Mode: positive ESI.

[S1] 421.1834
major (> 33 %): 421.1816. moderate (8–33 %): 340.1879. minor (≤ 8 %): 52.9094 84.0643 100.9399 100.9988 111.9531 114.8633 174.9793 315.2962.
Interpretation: Not annotated. Elutes at 2.9 min.

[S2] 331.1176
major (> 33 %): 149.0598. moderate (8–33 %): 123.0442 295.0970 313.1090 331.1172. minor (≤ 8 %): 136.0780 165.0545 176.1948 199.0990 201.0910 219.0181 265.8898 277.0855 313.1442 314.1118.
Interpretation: Likely formula C18H18O6 ([M+H]+, ion C18H19O6+). Elutes at 2.9 min.
Peak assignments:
m/z 331.1172 precursor
m/z 295.0970 C18H15O4+ (2 H2O lost)
m/z 277.0855 C18H13O3+ (3 H2O lost)
m/z 201.0910 C13H13O2+ (C5H6O4 lost)
m/z 165.0545 C9H9O3+ (C9H10O3 lost)
m/z 149.0598 C9H9O2+ (C9H10O4 lost)
m/z 123.0442 C7H7O2+
Chance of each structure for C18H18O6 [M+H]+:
3,4-bis[(3,4-dihydroxyphenyl)methyl]oxolan-2-one, O=C1OCC(Cc2ccc(O)c(O)c2)C1Cc1ccc(O)c(O)c1: 0.13
O=C1OCC(Cc2cc(O)cc(O)c2)C1Cc1cc(O)cc(O)c1 (in silico): 0.06
none of these: 0.81

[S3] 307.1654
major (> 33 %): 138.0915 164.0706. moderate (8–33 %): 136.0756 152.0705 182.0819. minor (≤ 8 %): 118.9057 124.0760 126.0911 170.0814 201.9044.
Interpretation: Composition C16H23N2O4+; not identified further. Elutes at 3.0 min.
Peak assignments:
m/z 182.0819 C9H12NO3+ (C7H11NO lost)
m/z 170.0814 C8H12NO3+ (C8H11NO lost)
m/z 164.0706 C9H10NO2+ (C7H13NO2 lost)
m/z 152.0705 C8H10NO2+ (C8H13NO2 lost)
m/z 138.0915 C8H12NO+ (C8H11NO3 lost)
m/z 136.0756 C8H10NO+ (C8H13NO3 lost)
m/z 126.0911 C7H12NO+ (C9H11NO3 lost)
m/z 124.0760 C7H10NO+ (C9H13NO3 lost)

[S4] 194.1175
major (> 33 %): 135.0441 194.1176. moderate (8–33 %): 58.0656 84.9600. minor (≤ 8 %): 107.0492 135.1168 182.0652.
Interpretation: Composition C11H16NO2+; not identified further. Elutes at 3.1 min.
Peak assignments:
m/z 194.1176 precursor
m/z 135.1168 C10H15+ (CHNO2 lost)
m/z 135.0441 C8H7O2+ (C3H9N lost)
m/z 107.0492 C7H7O+ (C4H9NO lost)
m/z 58.0656 C3H8N+ (C8H8O2 lost)
Chance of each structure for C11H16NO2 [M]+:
(4-carboxyphenyl)methyl-trimethylazanium, C[N+](C)(C)Cc1ccc(C(=O)O)cc1: 0.32
(3-carboxyphenyl)methyl-trimethylazanium, C[N+](C)(C)Cc1cccc(C(=O)O)c1: 0.05
none of these: 0.63

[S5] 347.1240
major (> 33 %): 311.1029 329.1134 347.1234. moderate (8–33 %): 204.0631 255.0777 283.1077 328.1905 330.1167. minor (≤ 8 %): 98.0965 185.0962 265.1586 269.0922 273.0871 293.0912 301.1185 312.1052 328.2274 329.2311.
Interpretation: Likely formula C17H18N2O6 ([M+H]+, ion C17H19N2O6+). Elutes at 3.1 min.
Peak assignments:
m/z 347.1234 precursor
m/z 329.1134 C17H17N2O5+ (H2O lost)
m/z 311.1029 C17H15N2O4+ (2 H2O lost)
m/z 301.1185 C16H17N2O4+ (CH2O2 lost)
m/z 283.1077 C16H15N2O3+ (CH2O2 + H2O lost)
m/z 273.0871 C14H13N2O4+ (C3H6O2 lost)
m/z 269.0922 C15H13N2O3+ (C2H6O3 lost)
m/z 185.0962 C13H13O+ (C4H6N2O5 lost)
m/z 98.0965 C6H12N+
Chance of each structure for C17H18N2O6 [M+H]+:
O=Cc1cc(CCC(=O)O)c(Cc2[nH]c(C=O)cc2CCC(=O)O)[nH]1: 0.20
none of these: 0.80

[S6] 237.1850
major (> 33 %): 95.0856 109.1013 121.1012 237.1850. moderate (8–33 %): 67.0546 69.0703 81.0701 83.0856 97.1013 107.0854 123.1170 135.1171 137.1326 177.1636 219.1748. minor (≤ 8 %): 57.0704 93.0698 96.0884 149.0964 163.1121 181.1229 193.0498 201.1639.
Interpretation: Composition C15H25O2+; not identified further. Elutes at 3.1 min.
Peak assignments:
m/z 237.1850 precursor
m/z 219.1748 C15H23O+ (H2O lost)
m/z 201.1639 C15H21+ (2 H2O lost)
m/z 181.1229 C11H17O2+ (C4H8 lost)
m/z 177.1636 C13H21+ (C2H4O2 lost)
m/z 163.1121 C11H15O+ (C4H10O lost)
m/z 149.0964 C10H13O+ (C5H12O lost)
m/z 137.1326 C10H17+ (C5H8O2 lost)
m/z 135.1171 C10H15+ (C5H10O2 lost)
m/z 123.1170 C9H15+ (C6H10O2 lost)
m/z 121.1012 C9H13+ (C6H12O2 lost)
m/z 109.1013 C8H13+ (C7H12O2 lost)
m/z 107.0854 C8H11+ (C7H14O2 lost)
m/z 97.1013 C7H13+ (C8H12O2 lost)
m/z 95.0856 C7H11+ (C8H14O2 lost)
m/z 93.0698 C7H9+ (C8H16O2 lost)
m/z 83.0856 C6H11+ (C9H14O2 lost)
m/z 81.0701 C6H9+ (C9H16O2 lost)
m/z 69.0703 C5H9+ (C10H16O2 lost)
m/z 67.0546 C5H7+ (C10H18O2 lost)
m/z 57.0704 C4H9+ (C11H16O2 lost)

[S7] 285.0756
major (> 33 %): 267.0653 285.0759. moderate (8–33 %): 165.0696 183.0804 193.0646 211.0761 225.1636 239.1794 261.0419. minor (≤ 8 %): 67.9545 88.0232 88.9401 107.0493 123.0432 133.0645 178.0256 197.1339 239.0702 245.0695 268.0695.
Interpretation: Composition C16H13O5+; not identified further. Elutes at 3.2 min.
Peak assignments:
m/z 285.0759 precursor
m/z 267.0653 C16H11O4+ (H2O lost)
m/z 239.0702 C15H11O3+ (CH2O2 lost)
m/z 211.0761 C14H11O2+ (C2H2O3 lost)
m/z 193.0646 C14H9O+ (C2H4O4 lost)
m/z 183.0804 C13H11O+ (C3H2O4 lost)
m/z 165.0696 C13H9+ (C3H4O5 lost)
m/z 133.0645 C9H9O+ (C7H4O4 lost)
m/z 123.0432 C7H7O2+ (C9H6O3 lost)
m/z 107.0493 C7H7O+ (C9H6O4 lost)
Chance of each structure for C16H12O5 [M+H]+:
brazilein, O=C1C=C2CC3(O)COc4cc(O)ccc4C3=C2C=C1O: 0.14
none of these: 0.86

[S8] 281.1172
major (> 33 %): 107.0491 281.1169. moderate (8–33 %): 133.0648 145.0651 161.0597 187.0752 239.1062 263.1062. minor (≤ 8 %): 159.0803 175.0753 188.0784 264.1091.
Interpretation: Composition C18H17O3+; not identified further. Elutes at 3.2 min.
Peak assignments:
m/z 281.1169 precursor
m/z 263.1062 C18H15O2+ (H2O lost)
m/z 239.1062 C16H15O2+ (C2H2O lost)
m/z 187.0752 C12H11O2+ (C6H6O lost)
m/z 175.0753 C11H11O2+ (C7H6O lost)
m/z 161.0597 C10H9O2+ (C8H8O lost)
m/z 159.0803 C11H11O+ (C7H6O2 lost)
m/z 145.0651 C10H9O+ (C8H8O2 lost)
m/z 133.0648 C9H9O+ (C9H8O2 lost)
m/z 107.0491 C7H7O+ (C11H10O2 lost)

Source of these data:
Organism: Ceratotherium simum simum (southern white rhinoceros)
Mass spectrometer: Q Exactive
Run details: extract: methanol-water (1:1); sex: male; material: feces; method: C18 reverse phase, positive ESI, Q Exactive; health: healthy
Title: SD Zoo - Rhino fecal samples 2019
Tags: Rhino, fecal
